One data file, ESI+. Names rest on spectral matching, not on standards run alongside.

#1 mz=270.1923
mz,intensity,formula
98.060,5,C5H8NO+
182.165,3,
183.149,21,C10H19N2O+ (loss of C2H5N3O)
210.160,3,
211.144,80,C11H19N2O2+ (loss of CH5N3)
253.166,13,C12H21N4O2+ (loss of NH3)
270.192,100,C12H24N5O2+ precursor
Interpretation: The ion is C12H24N5O2+. Retention time: 47 s.

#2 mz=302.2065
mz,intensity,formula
84.081,3,
86.097,100,C5H12N+
116.071,6,C5H10NO2+
128.107,5,C7H14NO+
130.086,5,C6H12NO2+
147.113,6,C6H15N2O2+
159.112,3,
185.165,76,C10H21N2O+
189.124,16,C8H17N2O3+
203.139,3,
213.160,35,C11H21N2O2+ (loss of C3H7NO2)
Interpretation: Likely formula C14H27N3O4 ([M+H]+, ion C14H28N3O4+). Retention time: 51 s.

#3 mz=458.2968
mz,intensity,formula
86.097,39,C5H12N+
132.102,14,C6H14NO2+
185.165,13,C10H21N2O+
229.155,4,
231.170,100,C11H23N2O3+
Interpretation: The ion is C21H40N5O6+. Retention time: 55 s.

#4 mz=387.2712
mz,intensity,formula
118.086,100,C5H12NO2+
183.149,4,
211.144,18,C11H19N2O2+
225.171,5,C11H21N4O+
253.166,5,C12H21N4O2+
270.192,87,C12H24N5O2+
387.272,30,C17H35N6O4+ precursor
Interpretation: Ion formula probably C17H35N6O4+. Retention time: 48 s.

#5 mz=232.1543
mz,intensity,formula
86.097,62,C5H12N+
87.100,41,
88.039,5,C3H6NO2+
98.097,16,C6H12N+
100.076,6,C5H10NO+
116.107,14,C6H14NO+
126.128,3,
128.071,44,C6H10NO2+
132.102,3,
140.143,20,C9H18N+ (loss of C2H4O4)
144.102,100,C7H14NO2+ (loss of C4H8O2)
168.139,8,C10H18NO+ (loss of CH2O2 + H2O)
172.133,4,C9H18NO2+ (loss of C2H4O2)
186.149,62,C10H20NO2+ (loss of CH2O2)
214.143,4,C11H20NO3+ (loss of H2O)
232.154,78,C11H22NO4+ precursor
Interpretation: The ion is C11H22NO4+. Retention time: 50 s.

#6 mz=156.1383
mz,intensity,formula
82.065,10,C5H8N+ (loss of C4H10O)
84.081,5,C5H10N+ (loss of C4H8O)
86.097,17,C5H12N+ (loss of C4H6O)
96.081,7,C6H10N+ (loss of C3H8O)
100.076,45,C5H10NO+ (loss of C4H8)
101.025,7,
110.031,7,
110.060,2,
110.097,14,C7H12N+ (loss of C2H6O)
113.964,6,
114.055,2,
114.091,16,C6H12NO+ (loss of C3H6)
114.966,4,
118.052,1,
128.107,1,
132.977,2,
138.055,6,
138.091,9,
138.128,12,C9H16N+ (loss of H2O)
156.139,100,C9H18NO+ precursor
Interpretation: The ion is C9H18NO+. Retention time: 45 s.

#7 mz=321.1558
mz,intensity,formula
76.974,1,
93.069,1,
97.076,4,C5H9N2+
110.060,1,C6H8NO+
112.087,19,C5H10N3+
115.087,1,C5H11N2O+
135.986,1,
136.076,1,C8H10NO+
140.082,3,C6H10N3O+
158.093,6,C6H12N3O2+
165.054,1,C9H9O3+
182.081,1,C9H12NO3+
193.034,1,
236.103,1,C11H14N3O3+ (loss of C4H7NO)
257.100,1,
258.123,2,C14H16N3O2+ (loss of CH5NO2)
267.133,1,C13H19N2O4+ (loss of C2H2N2)
275.107,1,
275.150,5,C14H19N4O2+ (loss of CH2O2)
278.150,17,C14H20N3O3+ (loss of HNCO)
293.171,1,
303.135,2,
304.129,6,C15H18N3O4+ (loss of NH3)
321.155,100,C15H21N4O4+ precursor
Interpretation: Likely formula C15H20N4O4 ([M+H]+, ion C15H21N4O4+). Retention time: 56 s.

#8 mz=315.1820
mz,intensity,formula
84.081,3,C5H10N+
105.034,5,C7H5O+
129.102,5,C6H13N2O+
130.065,69,C9H8N+
132.081,7,C9H10N+
139.086,3,C7H11N2O+
149.060,22,C9H9O2+
153.102,4,C8H13N2O+
159.092,5,C10H11N2+
167.082,15,C8H11N2O2+
169.097,23,C8H13N2O2+
170.060,7,C11H8NO+
186.124,8,C8H16N3O2+
298.154,59,C17H20N3O2+ (loss of NH3)
315.181,100,C17H23N4O2+ precursor
Interpretation: Likely formula C17H22N4O2 ([M+H]+, ion C17H23N4O2+). Retention time: 50 s.

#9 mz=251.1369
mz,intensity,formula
110.071,2,
138.053,40,C5H9NNaO2+
154.084,20,C6H13NNaO2+ (loss of C5H7NO)
223.142,2,C10H20N2NaO2+ (loss of CO)
233.128,3,
251.137,100,C11H20N2NaO3+ precursor
Interpretation: Likely formula C11H20N2O3 ([M+Na]+, ion C11H20N2NaO3+). Retention time: 50 s.
Ranked candidates for C11H20N2O3 [M+Na]+: 10% Leucylproline, CC(C)CC(N)C(=O)N1CCCC1C(=O)O | 10% H-Ile-Pro-OH, CCC(C)C(N)C(=O)N1CCCC1C(=O)O | 5% Pro-ile, CCC(C)C(NC(=O)C1CCCN1)C(=O)O | 75% other

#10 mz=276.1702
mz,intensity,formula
84.081,16,C5H10N+
91.054,10,C7H7+
112.076,5,C6H10NO+
120.081,14,C8H10N+
127.075,6,C7H11O2+
129.102,7,C6H13N2O+
130.065,4,
158.118,7,C8H16NO2+
175.087,18,C10H11N2O+
186.128,5,C13H16N+ (loss of C2H6N2O2)
203.082,7,C11H11N2O2+ (loss of C4H11N)
204.123,9,
231.150,17,C14H19N2O+ (loss of CH3NO)
259.144,100,C15H19N2O2+ (loss of NH3)
276.170,73,C15H22N3O2+ precursor
Interpretation: The ion is C15H22N3O2+. Class: Carboxylic acids and derivatives. Retention time: 46 s.
Ranked candidates for C15H21N3O2 [M+H]+: 41% 3-(4-aminobutyl)-6-benzylpiperazine-2,5-dione, NCCCCC1NC(=O)C(Cc2ccccc2)NC1=O | 59% other

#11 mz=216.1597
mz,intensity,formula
84.081,14,C5H10N+
86.097,3,
88.039,76,C3H6NO2+
93.070,3,
96.044,23,C5H6NO+
98.096,23,C6H12N+
102.092,10,C5H12NO+
116.107,24,C6H14NO+
121.065,89,C8H9O+ (loss of C3H13NO2)
126.128,8,C8H16N+ (loss of C3H6O3)
130.086,20,C6H12NO2+ (loss of C5H10O)
144.102,100,C7H14NO2+ (loss of C4H8O)
158.060,13,
170.154,6,C10H20NO+ (loss of CH2O2)
198.066,24,
198.078,6,
198.185,6,
216.160,13,C11H22NO3+ precursor
Interpretation: Likely formula C11H21NO3 ([M+H]+, ion C11H22NO3+). Class: Carboxylic acids and derivatives. Retention time: 52 s.

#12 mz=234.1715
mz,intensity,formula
84.081,7,C5H10N+
86.097,6,C5H12N+
87.100,4,
88.039,9,C3H6NO2+
98.097,19,C6H12N+
102.091,8,C5H12NO+
116.107,23,C6H14NO+
130.086,27,C6H12NO2+
144.102,100,C7H14NO2+ (loss of C4H10O2)
170.154,3,
216.160,26,C11H22NO3+ (loss of H2O)
217.109,3,
Interpretation: Likely formula C11H23NO4 ([M+H]+, ion C11H24NO4+). Retention time: 47 s.
Ranked candidates for C11H23NO4 [M+H]+: 20% CC(C)CC(NCC(O)C(C)(C)O)C(=O)O (in silico) | 80% other

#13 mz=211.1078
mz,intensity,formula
84.045,4,
84.081,4,
85.040,22,C3H5N2O+
96.081,10,C6H10N+
113.035,7,C4H5N2O2+ (loss of C6H10O)
113.107,20,C6H13N2+ (loss of C4H2O3)
124.076,3,
141.102,100,C7H13N2O+ (loss of C3H2O2)
148.112,4,
149.060,4,C9H9O2+ (loss of CH6N2O)
169.097,11,C8H13N2O2+ (loss of C2H2O)
183.113,7,C9H15N2O2+ (loss of CO)
183.149,5,
211.108,28,C10H15N2O3+ precursor
Interpretation: The ion is C10H15N2O3+. Class: Carboxylic acids and derivatives. Retention time: 54 s.
Ranked candidates: 25% CC(C)CC1NC(=O)C(CC(=O)O)NC1=O as [M+H-H2O]+ | 8% 1-acetyl-3-(2-methylpropylidene)piperazine-2,5-dione, CC(=O)N1CC(=O)NC(=CC(C)C)C1=O as [M+H]+ | 67% other

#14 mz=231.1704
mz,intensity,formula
86.097,100,C5H12N+
118.086,3,
132.102,27,C6H14NO2+ (loss of C5H9NO)
185.165,14,C10H21N2O+ (loss of CH2O2)
231.170,29,C11H23N2O3+ precursor
Interpretation: The ion is C11H23N2O3+. Retention time: 55 s.

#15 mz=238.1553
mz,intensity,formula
87.044,2,C4H7O2+
98.060,8,C5H8NO+
112.074,1,
116.071,11,C5H10NO2+
120.081,3,C8H10N+
123.092,30,C7H11N2+
132.081,2,C9H10N+
135.091,16,C8H11N2+
137.107,4,C8H13N2+
138.103,1,
144.081,4,C10H10N+ (loss of C2H10N2O2)
146.097,1,
149.107,2,C9H13N2+ (loss of C3H7NO2)
162.092,1,
163.123,2,C10H15N2+ (loss of C2H5NO2)
166.085,2,
166.098,7,C8H12N3O+ (loss of C4H8O)
168.981,2,
174.092,4,C11H12NO+ (loss of CH8N2O)
175.123,13,C11H15N2+ (loss of CH5NO2)
178.073,19,
186.991,12,
192.102,34,C11H14NO2+ (loss of CH6N2)
192.150,13,C11H18N3+ (loss of CH2O2)
193.133,16,C11H17N2O+ (loss of CH3NO)
205.002,2,
214.988,2,
220.098,2,
220.146,23,C12H18N3O+ (loss of H2O)
238.156,100,C12H20N3O2+ precursor
Interpretation: Likely formula C12H19N3O2 ([M+H]+, ion C12H20N3O2+). Retention time: 52 s.

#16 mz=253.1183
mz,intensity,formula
120.081,70,C8H10N+
162.092,4,C10H12NO+ (loss of C2H5NO3)
166.086,100,C9H12NO2+ (loss of C3H5NO2)
207.113,25,C11H15N2O2+ (loss of CH2O2)
235.108,7,C12H15N2O3+ (loss of H2O)
253.118,19,C12H17N2O4+ precursor
Interpretation: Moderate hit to Ser-phe, NC(CO)C(=O)NC(Cc1ccccc1)C(=O)O; C12H16N2O4 as [M+H]+. The formula is firmer than the structure. Retention time: 53 s.

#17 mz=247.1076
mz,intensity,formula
86.097,7,
102.055,7,C4H8NO2+
114.055,4,C5H8NO2+
130.065,10,C9H8N+
132.102,5,
158.060,40,C10H8NO+ (loss of C3H7NO2)
160.076,9,C10H10NO+ (loss of C3H5NO2)
175.087,6,C10H11N2O+ (loss of C3H4O2)
201.102,100,C12H13N2O+ (loss of CH2O2)
211.108,3,
247.108,89,C13H15N2O3+ precursor
Interpretation: Likely formula C13H14N2O3 ([M+H]+, ion C13H15N2O3+). Class: Carboxylic acids and derivatives. Retention time: 45 s.

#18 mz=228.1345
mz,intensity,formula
85.040,8,C3H5N2O+
113.035,7,C4H5N2O2+
113.107,7,C6H13N2+
141.102,49,C7H13N2O+ (loss of C3H5NO2)
169.097,28,C8H13N2O2+ (loss of C2H5NO)
211.108,100,C10H15N2O3+ (loss of NH3)
Interpretation: Likely formula C10H17N3O3 ([M+H]+, ion C10H18N3O3+). Retention time: 45 s.
Ranked candidates for C10H17N3O3 [M+H]+: 39% Cordycedipeptide A, CCC(C)C1NC(=O)C(CC(N)=O)NC1=O | 20% CC(C)CC1NC(=O)C(CC(N)=O)NC1=O | 41% other

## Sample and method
Organism or sample type: Amycolatopsis
Mass spectrometer: Q-Exactive
Preparation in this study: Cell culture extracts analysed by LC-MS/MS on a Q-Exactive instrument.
Study design: Non-targeted MS/MS profiling of extracts from Amycolatopsis cell cultures, with blank runs included.
Material: cell culture extract
Method: Q-Exactive LC-MS/MS
Project: Amycolatopsis Extracts
Accession: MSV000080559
